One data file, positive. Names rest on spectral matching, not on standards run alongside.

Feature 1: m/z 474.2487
(91.0543,776) "C7H7+"
(91.8922,1198)
(105.0337,8979) "C7H5O+"
(117.0704,1044) "C9H9+"
(129.0701,2418) "C10H9+"
(131.0862,814) "C10H11+"
(141.0702,1804) "C11H9+"
(145.0652,909) "C10H9O+"
(149.0600,10000) "C9H9O2+"
(150.0632,1096)
(183.1172,2253) "C14H15+"
(193.1022,767) "C15H13+"
(211.1124,1383) "C15H15O+"
(247.1330,8638) "C15H19O3+"
(248.1365,1467)
(265.1435,5171) "C15H21O4+"
(291.1594,8296) "C17H23O4+ (C9H13NO3 lost)"
(292.1630,1616)
Ion C26H36NO7+, likely [M+NH4]+ of C26H32O7; structure open. Estimated probability 0.90. tR 5.5 min.

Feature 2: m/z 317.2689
(55.0547,2769) "C4H7+"
(57.0704,3557) "C4H9+"
(69.0702,8540) "C5H9+"
(71.0857,3337) "C5H11+"
(81.0700,5396) "C6H9+"
(83.0857,8872) "C6H11+"
(95.0856,5190) "C7H11+"
(97.1013,10000) "C7H13+"
(107.0857,2629) "C8H11+"
(109.1014,4329) "C8H13+"
(111.1170,5083) "C8H15+"
(121.1014,2854) "C9H13+ (C9H24O4 lost)"
(123.1169,3364) "C9H15+ (C9H22O4 lost)"
(133.1015,2930) "C10H13+ (C8H24O4 lost)"
(147.1172,2571) "C11H15+ (C7H22O4 lost)"
(161.1326,2900) "C12H17+ (C6H20O4 lost)"
(245.2266,5728) "C18H29+ (H8O4 lost)"
(263.2367,3523) "C18H31O+ (3 H2O lost)"
Ion C18H37O4+, likely [M+H]+ of C18H36O4; structure open. Class: Fatty Acyls. Estimated probability 0.96. tR 4.9 min.

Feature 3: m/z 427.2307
(59.0496,2192) "C3H7O+"
(83.0493,486) "C5H7O+"
(93.0700,486) "C7H9+"
(97.1012,605) "C7H13+"
(99.0440,415) "C5H7O2+"
(107.0857,546) "C8H11+"
(109.0651,391) "C7H9O+"
(123.0808,571) "C8H11O+"
(125.0963,1119) "C8H13O+"
(127.0758,562) "C7H11O2+"
(127.1121,429) "C8H15O+"
(183.1011,462) "C10H15O3+"
(209.1178,407) "C12H17O3+"
(211.0943,2351) "C9H16NaO4+"
(217.1437,935) "C11H21O4+"
(239.1257,578) "C11H20NaO4+ (C9H16O4 lost)"
(267.1209,945) "C12H20NaO5+ (C8H16O3 lost)"
(427.2303,10000) "C20H36NaO8+ precursor"
Ion C20H36NaO8+, likely [M+Na]+ of C20H36O8; structure open. Estimated probability 0.91. tR 3.8 min.

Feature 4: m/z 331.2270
(67.0546,1215) "C5H7+"
(69.0703,1466) "C5H9+"
(81.0701,5869) "C6H9+"
(93.0699,3628) "C7H9+"
(95.0856,1979) "C7H11+"
(107.0857,1801) "C8H11+"
(109.1013,1375) "C8H13+"
(128.9538,1459)
(135.1171,1906) "C10H15+ (C11H16O3 lost)"
(149.0600,10000) "C9H9O2+ (C12H22O lost)"
(149.1329,1089) "C11H17+ (C10H14O3 lost)"
(191.1071,1307) "C12H15O2+ (C9H16O lost)"
(193.1228,989) "C12H17O2+ (C9H14O lost)"
(201.0916,1016) "C13H13O2+ (C8H18O lost)"
(209.1179,999) "C12H17O3+ (C9H14 lost)"
(257.1536,1506) "C17H21O2+ (C4H10O lost)"
(313.2162,6348) "C21H29O2+ (H2O lost)"
(314.2195,1729)
The ion is C21H31O3+. Estimated probability 1.00. tR 4.9 min.

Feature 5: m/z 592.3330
(97.1013,1018) "C7H13+"
(124.0759,1210)
(125.0964,1313) "C8H13O+"
(143.0705,584) "C7H11O3+"
(153.0912,468) "C9H13O2+"
(180.1022,10000) "C10H14NO2+"
(181.1057,486)
(189.1123,1171) "C9H17O4+"
(199.0967,800) "C10H15O4+"
(213.1129,527) "C11H17O4+"
(227.1280,4895) "C12H19O4+"
(228.1313,677)
(245.1389,468) "C12H21O5+"
(303.1705,5625)
(343.1656,464)
(369.1919,525) "C19H29O7+"
(387.2017,1049) "C19H31O8+"
(415.2329,768) "C21H35O8+ (C7H15NO4 lost)"
The ion is C28H50NO12+. Estimated probability 0.98. tR 4.5 min.

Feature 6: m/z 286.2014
(69.0702,1235) "C5H9+"
(71.0494,829) "C4H7O+"
(81.0700,1401) "C6H9+"
(86.0966,5864) "C5H12N+"
(93.0701,1633) "C7H9+ (C8H19NO4 lost)"
(95.0856,4768) "C7H11+ (C8H17NO4 lost)"
(99.0804,812) "C6H11O+ (C9H17NO3 lost)"
(109.1013,2595) "C8H13+ (C7H15NO4 lost)"
(111.0807,1023) "C7H11O+ (C8H17NO3 lost)"
(113.0598,1192) "C6H9O2+ (C9H19NO2 lost)"
(119.0859,2524) "C9H11+ (C6H17NO4 lost)"
(121.1013,947) "C9H13+ (C6H15NO4 lost)"
(132.1025,2844) "C6H14NO2+ (C9H14O2 lost)"
(137.0964,2920) "C9H13O+ (C6H15NO3 lost)"
(155.1069,10000) "C9H15O2+ (C6H13NO2 lost)"
(156.1100,1121)
(233.1538,1027) "C15H21O2+ (2 H2O + NH3 lost)"
(251.2009,1155)
The ion is C15H28NO4+. Class: Carboxylic acids and derivatives. Estimated probability 1.00. tR 4.2 min.

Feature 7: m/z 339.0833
(70.9952,286) "C3H3S+"
(100.0215,156) "C4H6NS+"
(120.0446,136) "C7H6NO+"
(126.0374,390) "C6H8NS+"
(158.0636,605) "C7H12NOS+ (C8H7NO2S lost)"
(160.0428,7173) "C6H10NO2S+ (C9H9NOS lost)"
(161.0463,432)
(180.0480,688) "C9H10NOS+ (C6H9NO2S lost)"
(186.0587,10000) "C8H12NO2S+ (C7H7NOS lost)"
(187.0622,746)
(188.0546,159)
(190.0325,6831) "C10H8NOS+ (C5H11NO2S lost)"
(191.0359,728)
(220.0463,273)
(220.0665,140)
(222.0043,256) "C10H8NOS2+ (C5H11NO2 lost)"
(224.0199,194)
(339.0833,5981) "C15H19N2O3S2+ precursor"
Tentative: Pyochelin Methyl Ester (C15H18N2O3S2, [M+H]+), COC(=O)C1CSC(C2CSC(c3ccccc3O)=N2)N1C, or a close isomer. Belongs to Organic acids and derivatives > Carboxylic acids and derivatives. tR 5.2 min.

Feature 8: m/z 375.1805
(59.0496,3633) "C3H7O+"
(90.9768,3037)
(93.0699,2859) "C7H9+"
(95.0856,2242) "C7H11+"
(99.0442,2966) "C5H7O2+"
(111.0442,1779) "C6H7O2+"
(119.0858,1738) "C9H11+"
(123.0807,2167) "C8H11O+"
(147.0808,1880) "C10H11O+"
(165.0910,2239) "C10H13O2+"
(205.0862,3259) "C12H13O3+ (C9H14O3 lost)"
(223.0966,1879) "C12H15O4+ (C9H12O2 lost)"
(297.1123,3491) "C18H17O4+ (C3H10O2 lost)"
(311.1640,2256) "C20H23O3+ (CH2O2 + H2O lost)"
(315.1229,2554) "C18H19O5+ (C3H8O lost)"
(339.1596,6450) "C21H23O4+ (2 H2O lost)"
(357.1702,10000) "C21H25O5+ (H2O lost)"
(358.1734,2036)
The ion is C21H27O6+. Estimated probability 0.99. tR 3.9 min.

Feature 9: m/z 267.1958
(55.0548,3706) "C4H7+"
(57.0704,9038) "C4H9+"
(67.0546,3513) "C5H7+"
(69.0702,9404) "C5H9+ (C11H18O3 lost)"
(73.0286,3318) "C3H5O2+ (C13H22O lost)"
(81.0701,3789) "C6H9+ (C10H18O3 lost)"
(83.0857,10000) "C6H11+ (C10H16O3 lost)"
(90.9767,5630)
(95.0855,2910) "C7H11+ (C9H16O3 lost)"
(97.1013,5122) "C7H13+ (C9H14O3 lost)"
(109.0651,4763) "C7H9O+ (C9H18O2 lost)"
(109.1013,5552) "C8H13+ (C8H14O3 lost)"
(111.1167,3232) "C8H15+ (C8H12O3 lost)"
(123.0808,4087) "C8H11O+ (C8H16O2 lost)"
(132.9875,3708)
(226.2526,7666)
(249.1847,5801) "C16H25O2+ (H2O lost)"
(267.1948,8506) "C16H27O3+ precursor"
Best ion formula, uncertain: C16H27O3+. Estimated probability 0.77. tR 4.6 min.

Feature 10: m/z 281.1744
(71.0495,3210) "C4H7O+"
(93.0701,1091) "C7H9+ (C9H16O4 lost)"
(99.0442,1033) "C5H7O2+ (C11H18O2 lost)"
(107.0856,1400) "C8H11+ (C8H14O4 lost)"
(109.0651,997) "C7H9O+ (C9H16O3 lost)"
(123.0806,1187) "C8H11O+ (C8H14O3 lost)"
(127.1120,10000) "C8H15O+ (C8H10O3 lost)"
(131.0859,987) "C10H11+ (C6H14O4 lost)"
(133.1016,1370) "C10H13+ (C6H12O4 lost)"
(135.0805,961) "C9H11O+ (C7H14O3 lost)"
(137.0965,1025) "C9H13O+ (C7H12O3 lost)"
(149.0965,975) "C10H13O+ (C6H12O3 lost)"
(155.1067,5864) "C9H15O2+ (C7H10O2 lost)"
(159.0804,2212)
(177.0912,3386) "C11H13O2+ (C5H12O2 lost)"
(245.1535,3513) "C16H21O2+ (2 H2O lost)"
(263.1636,1914)
(281.1729,4514) "C16H25O4+ precursor"
The ion is C16H25O4+. Estimated probability 0.99. tR 3.6 min.

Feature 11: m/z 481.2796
(59.0496,1334) "C3H7O+"
(71.0495,2583) "C4H7O+"
(93.0700,1257) "C7H9+"
(95.0856,2323) "C7H11+"
(99.0441,10000) "C5H7O2+"
(107.0858,1759) "C8H11+"
(119.0857,1641) "C9H11+"
(131.0860,1439) "C10H11+"
(133.1015,2002) "C10H13+"
(139.0757,2014) "C8H11O2+"
(145.1016,1586) "C11H13+"
(159.1167,1379) "C12H15+"
(187.1122,1332) "C13H15O+"
(367.1899,1284) "C23H27O4+ (C3H14O4 lost)"
(409.2379,1974) "C26H33O4+ (H8O4 lost)"
(427.2473,1897) "C26H35O5+ (3 H2O lost)"
(463.2690,3174) "C26H39O7+ (H2O lost)"
(481.2787,2710) "C26H41O8+ precursor"
Best ion formula, uncertain: C26H41O8+. Estimated probability 0.84. tR 3.6 min.

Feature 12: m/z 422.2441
(86.0966,186)
(108.0809,605) "C7H10N+"
(126.0917,227)
(130.0655,10000) "C9H8N+"
(131.0688,829)
(150.0916,399)
(168.1021,4578) "C9H14NO2+"
(169.1056,493)
(180.1022,2920) "C10H14NO2+"
(181.1057,224)
(275.1755,360)
(293.1861,2766) "C16H25N2O3+ (C9H7N lost)"
(294.1891,478)
Ion C25H32N3O3+, likely [M+H]+ of C25H31N3O3; structure open. Estimated probability 0.90. tR 4.2 min.

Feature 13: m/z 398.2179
(64.9777,421)
(71.0859,469) "C5H11+"
(81.0702,460) "C6H9+"
(91.8914,643)
(99.0442,408) "C5H7O2+"
(105.0336,5869) "C7H5O+"
(106.0371,425)
(125.0963,426) "C8H13O+"
(149.0599,10000) "C9H9O2+"
(150.0631,869)
(155.0705,852) "C8H11O3+"
(184.0705,293)
(194.8429,301)
(215.1281,5396) "C11H19O4+ (C9H13NO3 lost)"
(216.1311,385)
(259.1536,358)
(349.7190,301)
(394.3517,309)
Ion C20H32NO7+, likely [M+NH4]+ of C20H28O7; structure open. Class: Benzene and substituted derivatives. Estimated probability 0.98. tR 4.7 min.
Candidates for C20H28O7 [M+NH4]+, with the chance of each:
0.14 O=C(O)CCCCCCCC(=O)OCCOCCOC(=O)c1ccccc1 (in silico)
0.86 something else

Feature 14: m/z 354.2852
(57.0703,247)
(59.0496,1823) "C3H7O+"
(81.0700,159)
(87.0443,1068) "C4H7O2+"
(89.0597,285)
(93.0702,172)
(95.0857,193)
(103.0755,10000) "C5H11O2+"
(104.0788,653)
(107.0706,155)
(119.0707,377)
(121.1016,179)
(163.1328,226)
(175.1330,153)
(247.9165,170)
(261.2221,169)
(312.3067,187)
(335.3045,201)
Ion C17H40NO6+, likely [M+NH4]+ of C17H36O6; structure open. Class: Organooxygen compounds. Estimated probability 0.93. tR 5.0 min.
Candidates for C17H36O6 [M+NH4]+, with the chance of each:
0.42 CCCCOCCOCCOCOCCOCCOCCCC
0.58 something else

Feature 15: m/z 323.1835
(69.0703,475) "C5H9+"
(85.0649,436) "C5H9O+"
(87.0706,423)
(91.8926,454)
(99.0805,437) "C6H11O+"
(107.0857,532) "C8H11+"
(111.0804,470) "C7H11O+"
(123.0807,830) "C8H11O+"
(125.0965,437) "C8H13O+ (C8H15NaO4 lost)"
(134.0967,935)
(141.0557,531) "C7H9O3+ (C9H19NaO2 lost)"
(153.0913,584) "C9H13O2+ (C7H15NaO3 lost)"
(177.1284,411) "C12H17O+ (C4H11NaO4 lost)"
(193.1311,415)
(199.1697,1070) "C12H23O2+ (C4H5NaO3 lost)"
(207.1385,527) "C13H19O2+ (C3H9NaO3 lost)"
(261.8516,471)
(323.1830,10000) "C16H28NaO5+ precursor"
Ion C16H28NaO5+, likely [M+Na]+ of C16H28O5; structure open. Another ion of the same compound would help confirm this. Estimated probability 0.90. tR 4.1 min.

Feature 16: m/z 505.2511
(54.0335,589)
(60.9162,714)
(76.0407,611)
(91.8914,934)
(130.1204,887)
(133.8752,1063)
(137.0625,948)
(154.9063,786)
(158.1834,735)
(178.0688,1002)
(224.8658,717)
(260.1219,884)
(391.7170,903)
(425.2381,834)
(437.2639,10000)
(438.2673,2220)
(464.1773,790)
Unassigned. tR 4.6 min.

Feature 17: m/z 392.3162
(57.0703,1033) "C4H9+"
(71.0858,1530) "C5H11+"
(81.0701,1209) "C6H9+"
(93.0699,825) "C7H9+"
(95.0856,865) "C7H11+"
(107.0856,906) "C8H11+"
(109.1013,948) "C8H13+"
(121.1014,1320) "C9H13+"
(147.1171,1039) "C11H15+"
(149.0235,10000) "C8H5O3+"
(150.0268,1599)
(161.1325,901) "C12H17+"
(167.0340,844)
(339.1587,955)
(357.1698,1592)
(357.2792,2137) "C24H37O2+ (H2O + NH3 lost)"
(374.3051,3264) "C24H40NO2+ (H2O lost)"
(375.3091,1093)
The ion is C24H42NO3+. Class: Steroids and steroid derivatives. Estimated probability 0.98. tR 4.0 min.

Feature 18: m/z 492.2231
(59.0496,3752) "C3H7O+"
(90.9769,1583)
(95.0857,490) "C7H11+"
(105.0338,1733) "C7H5O+"
(117.0914,1346) "C6H13O2+"
(117.9843,434)
(149.0238,1791) "C8H5O3+"
(149.0599,10000) "C9H9O2+"
(150.0634,845)
(163.0755,4023) "C10H11O2+"
(165.0914,1504) "C10H13O2+"
(193.0862,2462) "C11H13O3+"
(220.9350,649)
(252.0276,448)
(288.9226,1450)
(309.7753,463)
(432.4000,470)
(461.7633,471)
Ion C25H34NO9+, likely [M+NH4]+ of C25H30O9; structure open. Class: Benzene and substituted derivatives. Estimated probability 0.95. tR 4.7 min.

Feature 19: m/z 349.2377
(59.0497,1537) "C3H7O+"
(81.0701,2249) "C6H9+"
(83.0857,1077) "C6H11+"
(89.0598,1592)
(93.0700,10000) "C7H9+"
(95.0856,7715) "C7H11+"
(105.0700,2299) "C8H9+"
(107.0856,1946) "C8H11+"
(123.1172,1504) "C9H15+"
(133.1015,2803) "C10H13+"
(151.0965,1372) "C6H15O4+ (C15H18 lost)"
(175.1123,1003) "C12H15O+ (C9H18O3 lost)"
(181.1224,3110) "C11H17O2+ (C10H16O2 lost)"
(193.1228,2302) "C12H17O2+ (C9H16O2 lost)"
(209.1178,2179) "C12H17O3+ (C9H16O lost)"
(271.1695,1470) "C18H23O2+ (C3H10O2 lost)"
(313.2173,2856) "C21H29O2+ (2 H2O lost)"
(331.2272,2610) "C21H31O3+ (H2O lost)"
The ion is C21H33O4+. Estimated probability 1.00. tR 4.9 min.

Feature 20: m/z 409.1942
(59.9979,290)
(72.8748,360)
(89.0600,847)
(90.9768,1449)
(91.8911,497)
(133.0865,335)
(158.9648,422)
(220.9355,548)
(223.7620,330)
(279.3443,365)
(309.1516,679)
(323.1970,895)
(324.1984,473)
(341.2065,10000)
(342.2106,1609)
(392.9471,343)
Unknown. tR 5.4 min.

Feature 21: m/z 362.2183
(81.0701,1394) "C6H9+"
(90.9767,2228)
(93.0701,2306) "C7H9+"
(95.0856,1561) "C7H11+"
(97.0649,1530) "C6H9O+"
(111.0807,3308) "C7H11O+"
(121.1014,1455) "C9H13+"
(123.0806,809) "C8H11O+"
(125.0963,1466) "C8H13O+"
(133.1015,900) "C10H13+"
(139.0758,1665) "C8H11O2+"
(151.1121,817) "C10H15O+"
(157.0861,10000) "C8H13O3+"
(158.0896,912)
(158.9643,1309)
(163.1119,928) "C11H15O+ (C6H17NO6 lost)"
(249.1848,1672) "C16H25O2+ (CH7NO5 lost)"
(327.1805,819) "C17H27O6+ (H2O + NH3 lost)"
Ion C17H32NO7+, likely [M+NH4]+ of C17H28O7; structure open. Estimated probability 0.93. tR 3.8 min.
Candidates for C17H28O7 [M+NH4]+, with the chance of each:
0.28 Monic acid A, CC(=CC(=O)O)CC1OCC(CC2OC2C(C)C(C)O)C(O)C1O
0.72 something else

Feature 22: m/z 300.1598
(69.0703,2534) "C5H9+"
(81.0701,1160) "C6H9+"
(86.0965,1859) "C5H12N+"
(89.0598,1796)
(95.0856,2007) "C7H11+"
(99.0442,1484) "C5H7O2+"
(112.0758,10000) "C6H10NO+ (C12H12O2 lost)"
(123.0808,1533) "C8H11O+ (C10H11NO2 lost)"
(131.0859,1199) "C10H11+ (C8H11NO3 lost)"
(133.1015,1786) "C10H13+ (C8H9NO3 lost)"
(141.0702,1183) "C11H9+ (C7H13NO3 lost)"
(159.1172,1621) "C12H15+ (C6H7NO3 lost)"
(169.0651,4514) "C12H9O+ (C6H13NO2 lost)"
(187.0761,2372) "C12H11O2+ (C6H11NO lost)"
(187.1489,1866) "C14H19+ (C4H3NO3 lost)"
(197.0603,1281) "C13H9O2+ (C5H13NO lost)"
(215.0706,5601) "C13H11O3+ (C5H11N lost)"
(300.1596,1793) "C18H22NO3+ precursor"
Ion C18H22NO3+, likely [M+H]+ of C18H21NO3; structure open. Estimated probability 0.94. tR 4.3 min.
Candidates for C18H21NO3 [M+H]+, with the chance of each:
0.45 O=C(C=CC=CC=Cc1ccc(O)c(O)c1)N1CCCCC1
0.09 O=C(CC=CC=Cc1ccc2c(c1)OCO2)N1CCCCC1
0.46 something else

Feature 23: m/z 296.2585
(57.0705,1173) "C4H9+"
(67.0546,6411) "C5H7+"
(69.0702,1389) "C5H9+"
(81.0701,10000) "C6H9+"
(83.0858,2443) "C6H11+"
(88.0217,1548)
(95.0856,8804) "C7H11+"
(96.0890,1050)
(97.1013,1523) "C7H13+ (C11H21NO2 lost)"
(109.1014,4417) "C8H13+ (C10H21NO2 lost)"
(116.0531,4424)
(121.1014,1306) "C9H13+ (C9H21NO2 lost)"
(123.1171,2695) "C9H15+ (C9H19NO2 lost)"
(135.1172,922) "C10H15+ (C8H19NO2 lost)"
(137.1329,1475) "C10H17+ (C8H17NO2 lost)"
(149.1327,1364) "C11H17+ (C7H17NO2 lost)"
(173.1328,1597)
(279.2320,4219) "C18H31O2+ (NH3 lost)"
The ion is C18H34NO2+. Estimated probability 0.99. tR 5.4 min.

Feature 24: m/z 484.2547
(93.0699,945) "C7H9+"
(99.0441,2837) "C5H7O2+"
(107.0856,823) "C8H11+"
(109.0651,977) "C7H9O+"
(109.1014,1064) "C8H13+"
(123.0418,976)
(133.1014,1488) "C10H13+"
(137.0965,3794) "C9H13O+"
(145.1016,692) "C11H13+"
(147.0808,1331) "C10H11O+"
(161.0962,10000) "C11H13O+"
(162.0996,984)
(163.1118,1119) "C11H15O+"
(165.0913,6797) "C10H13O2+"
(189.0913,3135) "C12H13O2+"
(207.1019,6978) "C12H15O3+"
(208.1051,953)
(225.1123,1033) "C12H17O4+"
Ion C24H38NO9+, likely [M+NH4]+ of C24H34O9; structure open. Estimated probability 0.94. tR 4.0 min.

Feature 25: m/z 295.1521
(81.0701,635) "C6H9+"
(90.9768,824)
(91.8920,397)
(93.0699,530) "C7H9+"
(95.0493,559) "C6H7O+"
(95.0856,632) "C7H11+"
(99.0442,515) "C5H7O2+ (C9H17NaO3 lost)"
(107.0857,587) "C8H11+ (C6H13NaO5 lost)"
(109.0650,812) "C7H9O+ (C7H15NaO4 lost)"
(111.0806,342) "C7H11O+ (C7H13NaO4 lost)"
(123.0807,561) "C8H11O+ (C6H13NaO4 lost)"
(125.0964,479) "C8H13O+ (C6H11NaO4 lost)"
(127.1120,456) "C8H15O+ (C6H9NaO4 lost)"
(155.1067,358) "C9H15O2+ (C5H9NaO3 lost)"
(171.1381,742) "C10H19O2+ (C4H5NaO3 lost)"
(209.1179,1339) "C12H17O3+ (C2H7NaO2 lost)"
(277.1793,379)
(295.1519,10000) "C14H24NaO5+ precursor"
Ion C14H24NaO5+, likely [M+Na]+ of C14H24O5; structure open. Another ion of the same compound would help confirm this. Estimated probability 0.92. tR 3.5 min.

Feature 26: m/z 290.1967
(81.0700,1664) "C6H9+"
(93.0699,944) "C7H9+ (C7H19NO5 lost)"
(95.0856,1985) "C7H11+ (C7H17NO5 lost)"
(97.0648,1990) "C6H9O+ (C8H19NO4 lost)"
(101.0599,1542) "C5H9O2+ (C9H19NO3 lost)"
(107.0856,2729) "C8H11+ (C6H17NO5 lost)"
(119.0858,1026) "C9H11+ (C5H17NO5 lost)"
(121.1014,1096) "C9H13+ (C5H15NO5 lost)"
(125.0600,10000) "C7H9O2+ (C7H19NO3 lost)"
(135.0807,997) "C9H11O+ (C5H17NO4 lost)"
(163.1482,2205) "C12H19+ (C2H9NO5 lost)"
(166.0865,4128)
(173.1328,1455) "C13H17+ (CH11NO5 lost)"
(191.1434,2693) "C13H19O+ (CH9NO4 lost)"
(209.1541,3225) "C13H21O2+ (CH7NO3 lost)"
(237.1487,9785) "C14H21O3+ (2 H2O + NH3 lost)"
(238.1517,1192)
(255.1593,2920) "C14H23O4+ (H2O + NH3 lost)"
Ion C14H28NO5+, likely [M+NH4]+ of C14H24O5; structure open. Estimated probability 0.96. tR 3.5 min.

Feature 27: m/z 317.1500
(81.0701,1544) "C6H9+"
(93.0700,1151) "C7H9+"
(95.0857,1818) "C7H11+"
(97.0650,1056) "C6H9O+"
(127.0757,1376) "C7H11O2+ (C10H10N2O2 lost)"
(141.0915,1256) "C8H13O2+ (C9H8N2O2 lost)"
(201.0552,2081) "C12H9O3+ (C5H12N2O lost)"
(229.1337,10000) "C14H17N2O+ (C3H4O3 lost)"
(235.1695,1670)
(255.1494,1437) "C16H19N2O+ (CH2O3 lost)"
(257.1286,3435) "C15H17N2O2+ (C2H4O2 lost)"
(263.1646,1313)
(271.1445,4570) "C16H19N2O2+ (CH2O2 lost)"
(281.1746,1364)
(289.1549,6533) "C16H21N2O3+ (CO lost)"
(290.1580,1211)
(299.1389,3860) "C17H19N2O3+ (H2O lost)"
(317.1500,2428) "C17H21N2O4+ precursor"
Ion C17H21N2O4+, likely [M+H]+ of C17H20N2O4; structure open. Estimated probability 0.76. tR 3.8 min.

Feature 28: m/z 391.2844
(57.0704,1087) "C4H9+"
(71.0859,1755) "C5H11+"
(107.0857,1142) "C8H11+"
(145.1014,3884) "C11H13+"
(147.1170,1438) "C11H15+"
(149.0235,10000) "C8H5O3+"
(149.1327,1794) "C11H17+"
(150.0269,952)
(161.1324,1080) "C12H17+"
(199.1483,1032) "C15H19+ (C9H20O4 lost)"
(215.1796,1469) "C16H23+ (C8H16O4 lost)"
(309.2577,9189) "C23H33+ (CH6O4 lost)"
(310.2610,2861)
(327.2682,1913) "C23H35O+ (CH2O2 + H2O lost)"
(337.2531,1895) "C24H33O+ (3 H2O lost)"
(355.2632,5581) "C24H35O2+ (2 H2O lost)"
(356.2671,1874)
(373.2739,2474) "C24H37O3+ (H2O lost)"
The ion is C24H39O4+. Class: Steroids and steroid derivatives. Estimated probability 1.00. tR 4.7 min.

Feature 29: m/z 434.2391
(81.0701,1124) "C6H9+"
(83.0858,1333) "C6H11+"
(93.0700,808) "C7H9+"
(95.0856,1072) "C7H11+"
(99.0441,1111) "C5H7O2+"
(111.0806,1342) "C7H11O+"
(123.0808,2600) "C8H11O+"
(157.0859,963) "C8H13O3+"
(175.0969,2246) "C8H15O4+"
(180.1026,991) "C10H14NO2+"
(187.0971,1261) "C9H15O4+"
(213.1125,10000) "C11H17O4+"
(214.1160,1956)
(227.1280,1388) "C12H19O4+"
(231.1231,1973) "C11H19O5+"
(243.1231,1210) "C12H19O5+ (C8H17NO4 lost)"
(399.2000,2791)
(415.3408,1295)
Ion C20H36NO9+, likely [M+NH4]+ of C20H32O9; structure open. Estimated probability 0.95. tR 3.7 min.

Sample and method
Species: Homo sapiens
Instrument: Q Exactive
Study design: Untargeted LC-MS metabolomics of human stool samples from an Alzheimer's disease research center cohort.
Sample metadata: material: stool
Study: U19 Stanford ADRC Samples
